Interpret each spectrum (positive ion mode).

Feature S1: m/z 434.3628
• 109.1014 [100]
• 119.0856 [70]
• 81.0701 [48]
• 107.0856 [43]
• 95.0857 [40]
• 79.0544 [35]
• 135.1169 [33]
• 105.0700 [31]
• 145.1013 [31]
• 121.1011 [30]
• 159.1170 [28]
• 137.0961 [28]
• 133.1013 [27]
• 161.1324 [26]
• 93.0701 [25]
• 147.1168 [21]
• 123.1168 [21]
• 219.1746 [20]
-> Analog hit: a known compound | C=CCCC=CC#CCCCCCCCCC1C(=O)OC(C)C1O | [M+NH4]+ | delta +84.0939 | +C6H12. Ion C27H48NO3+, neutral C27H44O3. Treat the relationship as a lead only. Observed at 10.8 min.
Annotated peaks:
- 219.1746 C15H23O+
- 161.1324 C12H17+
- 159.1170 C12H15+
- 147.1168 C11H15+
- 145.1013 C11H13+
- 135.1169 C10H15+
- 133.1013 C10H13+
- 123.1168 C9H15+
- 121.1011 C9H13+
- 119.0856 C9H11+
- 109.1014 C8H13+
- 107.0856 C8H11+
- 105.0700 C8H9+
- 95.0857 C7H11+
- 93.0701 C7H9+
- 81.0701 C6H9+
- 79.0544 C6H7+

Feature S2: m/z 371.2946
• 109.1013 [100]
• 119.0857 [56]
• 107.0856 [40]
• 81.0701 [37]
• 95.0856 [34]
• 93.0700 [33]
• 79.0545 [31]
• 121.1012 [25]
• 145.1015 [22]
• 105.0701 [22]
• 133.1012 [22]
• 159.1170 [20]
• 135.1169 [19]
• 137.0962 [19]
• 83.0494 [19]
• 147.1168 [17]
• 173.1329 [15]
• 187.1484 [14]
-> Ion formula C25H39O2+; adduct and structure open. Observed at 10.8 min.
Annotated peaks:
- 187.1484 C14H19+
- 173.1329 C13H17+
- 159.1170 C12H15+
- 147.1168 C11H15+
- 145.1015 C11H13+
- 137.0962 C9H13O+
- 135.1169 C10H15+
- 133.1012 C10H13+
- 121.1012 C9H13+
- 119.0857 C9H11+
- 109.1013 C8H13+
- 107.0856 C8H11+
- 105.0701 C8H9+
- 95.0856 C7H11+
- 93.0700 C7H9+
- 83.0494 C5H7O+
- 81.0701 C6H9+
- 79.0545 C6H7+

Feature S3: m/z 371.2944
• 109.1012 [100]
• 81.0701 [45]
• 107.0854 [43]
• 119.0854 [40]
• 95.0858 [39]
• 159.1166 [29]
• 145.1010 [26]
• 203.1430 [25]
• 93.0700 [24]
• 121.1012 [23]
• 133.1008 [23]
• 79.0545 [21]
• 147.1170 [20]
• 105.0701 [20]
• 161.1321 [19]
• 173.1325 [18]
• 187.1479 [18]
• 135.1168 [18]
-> Ion formula C25H39O2+; adduct and structure open. Observed at 11.0 min.
Annotated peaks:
- 203.1430 C14H19O+
- 187.1479 C14H19+
- 173.1325 C13H17+
- 161.1321 C12H17+
- 159.1166 C12H15+
- 147.1170 C11H15+
- 145.1010 C11H13+
- 135.1168 C10H15+
- 133.1008 C10H13+
- 121.1012 C9H13+
- 119.0854 C9H11+
- 109.1012 C8H13+
- 107.0854 C8H11+
- 105.0701 C8H9+
- 95.0858 C7H11+
- 93.0700 C7H9+
- 81.0701 C6H9+
- 79.0545 C6H7+

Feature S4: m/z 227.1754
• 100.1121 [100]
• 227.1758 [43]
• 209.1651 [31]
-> Ion formula C12H23N2O2+; adduct and structure open. Observed at 11.0 min.
Annotated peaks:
- 227.1758 C12H23N2O2+ (precursor)
- 209.1651 C12H21N2O+
- 100.1121 C6H14N+

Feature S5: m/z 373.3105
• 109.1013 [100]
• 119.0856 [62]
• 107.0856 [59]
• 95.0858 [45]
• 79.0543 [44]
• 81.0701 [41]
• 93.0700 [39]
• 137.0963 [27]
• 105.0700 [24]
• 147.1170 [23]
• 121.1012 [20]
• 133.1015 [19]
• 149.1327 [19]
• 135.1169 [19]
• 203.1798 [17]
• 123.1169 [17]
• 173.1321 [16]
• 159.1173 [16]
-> Ion formula C25H41O2+; adduct and structure open. Observed at 11.1 min.
Annotated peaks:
- 203.1798 C15H23+
- 173.1321 C13H17+
- 159.1173 C12H15+
- 149.1327 C11H17+
- 147.1170 C11H15+
- 137.0963 C9H13O+
- 135.1169 C10H15+
- 133.1015 C10H13+
- 123.1169 C9H15+
- 121.1012 C9H13+
- 119.0856 C9H11+
- 109.1013 C8H13+
- 107.0856 C8H11+
- 105.0700 C8H9+
- 95.0858 C7H11+
- 93.0700 C7H9+
- 81.0701 C6H9+
- 79.0543 C6H7+

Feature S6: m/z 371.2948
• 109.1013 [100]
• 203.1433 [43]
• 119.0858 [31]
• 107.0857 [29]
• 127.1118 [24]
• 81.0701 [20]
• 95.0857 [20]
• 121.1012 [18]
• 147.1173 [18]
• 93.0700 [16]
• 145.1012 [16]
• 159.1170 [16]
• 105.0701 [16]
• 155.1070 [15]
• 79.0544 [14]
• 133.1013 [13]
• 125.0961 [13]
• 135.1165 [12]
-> Ion formula C25H39O2+; adduct and structure open. Observed at 11.2 min.
Annotated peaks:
- 203.1433 C14H19O+
- 159.1170 C12H15+
- 155.1070 C9H15O2+
- 147.1173 C11H15+
- 145.1012 C11H13+
- 135.1165 C10H15+
- 133.1013 C10H13+
- 127.1118 C8H15O+
- 125.0961 C8H13O+
- 121.1012 C9H13+
- 119.0858 C9H11+
- 109.1013 C8H13+
- 107.0857 C8H11+
- 105.0701 C8H9+
- 95.0857 C7H11+
- 93.0700 C7H9+
- 81.0701 C6H9+
- 79.0544 C6H7+

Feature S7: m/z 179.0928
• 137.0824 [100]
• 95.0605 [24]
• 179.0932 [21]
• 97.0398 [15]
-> Ion formula C8H11N4O+; adduct and structure open. Observed at 11.2 min.
Annotated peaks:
- 179.0932 C8H11N4O+ (precursor)
- 137.0824 C6H9N4+
- 97.0398 C4H5N2O+
- 95.0605 C5H7N2+

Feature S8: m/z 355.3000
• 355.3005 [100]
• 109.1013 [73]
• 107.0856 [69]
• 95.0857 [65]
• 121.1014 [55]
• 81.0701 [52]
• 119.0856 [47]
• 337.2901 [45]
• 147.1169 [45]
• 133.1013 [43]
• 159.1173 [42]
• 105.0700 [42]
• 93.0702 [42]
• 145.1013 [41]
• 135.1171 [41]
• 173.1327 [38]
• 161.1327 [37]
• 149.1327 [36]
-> Ion formula C25H39O+; adduct and structure open. Observed at 11.2 min.
Annotated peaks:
- 355.3005 C25H39O+ (precursor)
- 337.2901 C25H37+
- 173.1327 C13H17+
- 161.1327 C12H17+
- 159.1173 C12H15+
- 149.1327 C11H17+
- 147.1169 C11H15+
- 145.1013 C11H13+
- 135.1171 C10H15+
- 133.1013 C10H13+
- 121.1014 C9H13+
- 119.0856 C9H11+
- 109.1013 C8H13+
- 107.0856 C8H11+
- 105.0700 C8H9+
- 95.0857 C7H11+
- 93.0702 C7H9+
- 81.0701 C6H9+

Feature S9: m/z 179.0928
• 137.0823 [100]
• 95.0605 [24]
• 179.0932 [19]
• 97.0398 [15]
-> Ion formula C8H11N4O+; adduct and structure open. Observed at 11.3 min.
Annotated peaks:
- 179.0932 C8H11N4O+ (precursor)
- 137.0823 C6H9N4+
- 97.0398 C4H5N2O+
- 95.0605 C5H7N2+

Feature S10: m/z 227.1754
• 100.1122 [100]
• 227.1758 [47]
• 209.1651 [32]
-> Ion formula C12H23N2O2+; adduct and structure open. Observed at 11.3 min.
Annotated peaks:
- 227.1758 C12H23N2O2+ (precursor)
- 209.1651 C12H21N2O+
- 100.1122 C6H14N+

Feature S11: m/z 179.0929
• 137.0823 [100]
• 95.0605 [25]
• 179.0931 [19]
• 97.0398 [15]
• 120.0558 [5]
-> Ion formula C8H11N4O+; adduct and structure open. Observed at 11.3 min.
Annotated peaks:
- 179.0931 C8H11N4O+ (precursor)
- 137.0823 C6H9N4+
- 120.0558 C6H6N3+
- 97.0398 C4H5N2O+
- 95.0605 C5H7N2+

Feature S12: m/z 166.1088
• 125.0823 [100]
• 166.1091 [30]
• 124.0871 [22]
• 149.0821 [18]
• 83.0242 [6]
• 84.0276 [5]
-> Ion formula C7H12N5+; adduct and structure open. Observed at 11.4 min.
Annotated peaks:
- 166.1091 C7H12N5+ (precursor)
- 149.0821 C7H9N4+
- 125.0823 C5H9N4+
- 124.0871 C6H10N3+

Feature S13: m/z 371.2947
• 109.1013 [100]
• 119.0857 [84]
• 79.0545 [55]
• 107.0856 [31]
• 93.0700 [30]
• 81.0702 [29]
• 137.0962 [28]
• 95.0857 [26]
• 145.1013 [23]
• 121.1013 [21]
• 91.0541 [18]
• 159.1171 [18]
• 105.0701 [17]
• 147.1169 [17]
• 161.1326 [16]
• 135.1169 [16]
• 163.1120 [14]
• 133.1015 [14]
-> Ion formula C25H39O2+; adduct and structure open. Observed at 11.4 min.
Annotated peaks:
- 163.1120 C11H15O+
- 161.1326 C12H17+
- 159.1171 C12H15+
- 147.1169 C11H15+
- 145.1013 C11H13+
- 137.0962 C9H13O+
- 135.1169 C10H15+
- 133.1015 C10H13+
- 121.1013 C9H13+
- 119.0857 C9H11+
- 109.1013 C8H13+
- 107.0856 C8H11+
- 105.0701 C8H9+
- 95.0857 C7H11+
- 93.0700 C7H9+
- 91.0541 C7H7+
- 81.0702 C6H9+
- 79.0545 C6H7+

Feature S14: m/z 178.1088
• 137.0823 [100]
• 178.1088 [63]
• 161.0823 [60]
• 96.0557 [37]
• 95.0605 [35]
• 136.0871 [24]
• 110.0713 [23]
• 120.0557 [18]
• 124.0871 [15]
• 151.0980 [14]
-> Ion formula C8H12N5+; adduct and structure open. Observed at 11.5 min.
Annotated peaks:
- 178.1088 C8H12N5+ (precursor)
- 161.0823 C8H9N4+
- 151.0980 C7H11N4+
- 137.0823 C6H9N4+
- 136.0871 C7H10N3+
- 124.0871 C6H10N3+
- 120.0557 C6H6N3+
- 110.0713 C5H8N3+
- 96.0557 C4H6N3+
- 95.0605 C5H7N2+

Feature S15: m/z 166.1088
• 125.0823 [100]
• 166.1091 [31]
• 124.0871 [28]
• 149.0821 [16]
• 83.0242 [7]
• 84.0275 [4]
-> Ion formula C7H12N5+; adduct and structure open. Observed at 11.5 min.
Annotated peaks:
- 166.1091 C7H12N5+ (precursor)
- 149.0821 C7H9N4+
- 125.0823 C5H9N4+
- 124.0871 C6H10N3+

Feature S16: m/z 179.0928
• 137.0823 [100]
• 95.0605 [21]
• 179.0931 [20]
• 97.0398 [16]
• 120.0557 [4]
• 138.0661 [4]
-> Ion formula C8H11N4O+; adduct and structure open. Observed at 11.5 min.
Annotated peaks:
- 179.0931 C8H11N4O+ (precursor)
- 138.0661 C6H8N3O+
- 137.0823 C6H9N4+
- 120.0557 C6H6N3+
- 97.0398 C4H5N2O+
- 95.0605 C5H7N2+

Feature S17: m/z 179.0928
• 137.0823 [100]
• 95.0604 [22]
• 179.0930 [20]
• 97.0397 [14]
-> Ion formula C8H11N4O+; adduct and structure open. Observed at 11.6 min.
Annotated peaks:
- 179.0930 C8H11N4O+ (precursor)
- 137.0823 C6H9N4+
- 97.0397 C4H5N2O+
- 95.0604 C5H7N2+

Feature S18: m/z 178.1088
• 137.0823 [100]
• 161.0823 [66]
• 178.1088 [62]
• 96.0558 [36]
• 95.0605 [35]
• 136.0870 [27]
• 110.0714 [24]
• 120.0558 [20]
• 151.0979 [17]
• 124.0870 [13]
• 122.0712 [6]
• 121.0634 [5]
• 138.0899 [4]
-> Ion formula C8H12N5+; adduct and structure open. Observed at 11.6 min.
Annotated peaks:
- 178.1088 C8H12N5+ (precursor)
- 161.0823 C8H9N4+
- 151.0979 C7H11N4+
- 137.0823 C6H9N4+
- 136.0870 C7H10N3+
- 124.0870 C6H10N3+
- 122.0712 C6H8N3+
- 120.0558 C6H6N3+
- 110.0714 C5H8N3+
- 96.0558 C4H6N3+
- 95.0605 C5H7N2+

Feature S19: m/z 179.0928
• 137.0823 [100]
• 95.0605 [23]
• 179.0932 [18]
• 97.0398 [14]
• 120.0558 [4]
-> Ion formula C8H11N4O+; adduct and structure open. Observed at 11.7 min.
Annotated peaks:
- 179.0932 C8H11N4O+ (precursor)
- 137.0823 C6H9N4+
- 120.0558 C6H6N3+
- 97.0398 C4H5N2O+
- 95.0605 C5H7N2+

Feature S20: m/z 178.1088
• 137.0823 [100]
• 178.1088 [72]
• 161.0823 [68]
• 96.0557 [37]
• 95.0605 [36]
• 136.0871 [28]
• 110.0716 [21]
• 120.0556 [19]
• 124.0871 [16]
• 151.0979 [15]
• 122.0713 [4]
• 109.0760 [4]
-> Ion formula C8H12N5+; adduct and structure open. Observed at 11.7 min.
Annotated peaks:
- 178.1088 C8H12N5+ (precursor)
- 161.0823 C8H9N4+
- 151.0979 C7H11N4+
- 137.0823 C6H9N4+
- 136.0871 C7H10N3+
- 124.0871 C6H10N3+
- 122.0713 C6H8N3+
- 120.0556 C6H6N3+
- 110.0716 C5H8N3+
- 109.0760 C6H9N2+
- 96.0557 C4H6N3+
- 95.0605 C5H7N2+

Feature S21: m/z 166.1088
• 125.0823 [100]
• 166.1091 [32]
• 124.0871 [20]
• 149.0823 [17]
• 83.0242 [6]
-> Ion formula C7H12N5+; adduct and structure open. Observed at 11.7 min.
Annotated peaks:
- 166.1091 C7H12N5+ (precursor)
- 149.0823 C7H9N4+
- 125.0823 C5H9N4+
- 124.0871 C6H10N3+

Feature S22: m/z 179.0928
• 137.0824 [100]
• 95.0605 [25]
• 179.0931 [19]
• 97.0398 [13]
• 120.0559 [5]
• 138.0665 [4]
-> Ion formula C8H11N4O+; adduct and structure open. Observed at 11.8 min.
Annotated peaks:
- 179.0931 C8H11N4O+ (precursor)
- 138.0665 C6H8N3O+
- 137.0824 C6H9N4+
- 120.0559 C6H6N3+
- 97.0398 C4H5N2O+
- 95.0605 C5H7N2+

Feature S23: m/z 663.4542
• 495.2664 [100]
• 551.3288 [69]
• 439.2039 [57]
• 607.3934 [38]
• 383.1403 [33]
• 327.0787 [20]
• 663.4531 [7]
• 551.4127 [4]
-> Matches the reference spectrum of Tris(2,4-di-tert-butylphenyl)phosphate. Formula C42H63O4P, ion [M+H]+, structure CC(C)(C)c1ccc(OP(=O)(Oc2ccc(C(C)(C)C)cc2C(C)(C)C)Oc2ccc(C(C)(C)C)cc2C(C)(C)C)c(C(C)(C)C)c1. Isomers are not excluded. (Organic acids and derivatives > Organic phosphoric acids and derivatives). Observed at 11.8 min.
Annotated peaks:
- 663.4531 C42H64O4P+ (precursor)
- 607.3934 C38H56O4P+
- 551.3288 C34H48O4P+
- 495.2664 C30H40O4P+
- 439.2039 C26H32O4P+
- 383.1403 C22H24O4P+

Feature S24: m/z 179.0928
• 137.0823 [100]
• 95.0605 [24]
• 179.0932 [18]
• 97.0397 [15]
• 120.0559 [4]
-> Ion formula C8H11N4O+; adduct and structure open. Observed at 11.9 min.
Annotated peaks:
- 179.0932 C8H11N4O+ (precursor)
- 137.0823 C6H9N4+
- 120.0559 C6H6N3+
- 97.0397 C4H5N2O+
- 95.0605 C5H7N2+

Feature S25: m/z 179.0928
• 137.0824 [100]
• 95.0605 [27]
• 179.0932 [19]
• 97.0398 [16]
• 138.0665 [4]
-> Ion formula C8H11N4O+; adduct and structure open. Observed at 12.0 min.
Annotated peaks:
- 179.0932 C8H11N4O+ (precursor)
- 138.0665 C6H8N3O+
- 137.0824 C6H9N4+
- 97.0398 C4H5N2O+
- 95.0605 C5H7N2+

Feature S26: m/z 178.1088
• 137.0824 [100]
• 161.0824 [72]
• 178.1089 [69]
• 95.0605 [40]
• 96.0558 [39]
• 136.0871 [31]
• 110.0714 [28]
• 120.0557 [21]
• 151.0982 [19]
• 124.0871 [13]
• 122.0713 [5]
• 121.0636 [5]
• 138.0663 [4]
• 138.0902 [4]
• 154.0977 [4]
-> Ion formula C8H12N5+; adduct and structure open. Observed at 12.0 min.
Annotated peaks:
- 178.1089 C8H12N5+ (precursor)
- 161.0824 C8H9N4+
- 151.0982 C7H11N4+
- 137.0824 C6H9N4+
- 136.0871 C7H10N3+
- 124.0871 C6H10N3+
- 122.0713 C6H8N3+
- 120.0557 C6H6N3+
- 110.0714 C5H8N3+
- 96.0558 C4H6N3+
- 95.0605 C5H7N2+

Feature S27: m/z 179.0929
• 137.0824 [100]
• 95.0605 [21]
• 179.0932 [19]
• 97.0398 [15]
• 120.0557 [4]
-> Ion formula C8H11N4O+; adduct and structure open. Observed at 12.1 min.
Annotated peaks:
- 179.0932 C8H11N4O+ (precursor)
- 137.0824 C6H9N4+
- 120.0557 C6H6N3+
- 97.0398 C4H5N2O+
- 95.0605 C5H7N2+

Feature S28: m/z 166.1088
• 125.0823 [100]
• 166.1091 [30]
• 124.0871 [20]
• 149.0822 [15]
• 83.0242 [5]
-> Ion formula C7H12N5+; adduct and structure open. Observed at 12.1 min.
Annotated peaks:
- 166.1091 C7H12N5+ (precursor)
- 149.0822 C7H9N4+
- 125.0823 C5H9N4+
- 124.0871 C6H10N3+

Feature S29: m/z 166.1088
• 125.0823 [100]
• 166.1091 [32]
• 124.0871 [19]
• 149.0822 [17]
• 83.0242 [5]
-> Ion formula C7H12N5+; adduct and structure open. Observed at 12.2 min.
Annotated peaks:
- 166.1091 C7H12N5+ (precursor)
- 149.0822 C7H9N4+
- 125.0823 C5H9N4+
- 124.0871 C6H10N3+

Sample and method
Source given for the study: Ocean Environmental Samples
Mass spectrometer: Q Exactive
Run details: method: Q Exactive
Project: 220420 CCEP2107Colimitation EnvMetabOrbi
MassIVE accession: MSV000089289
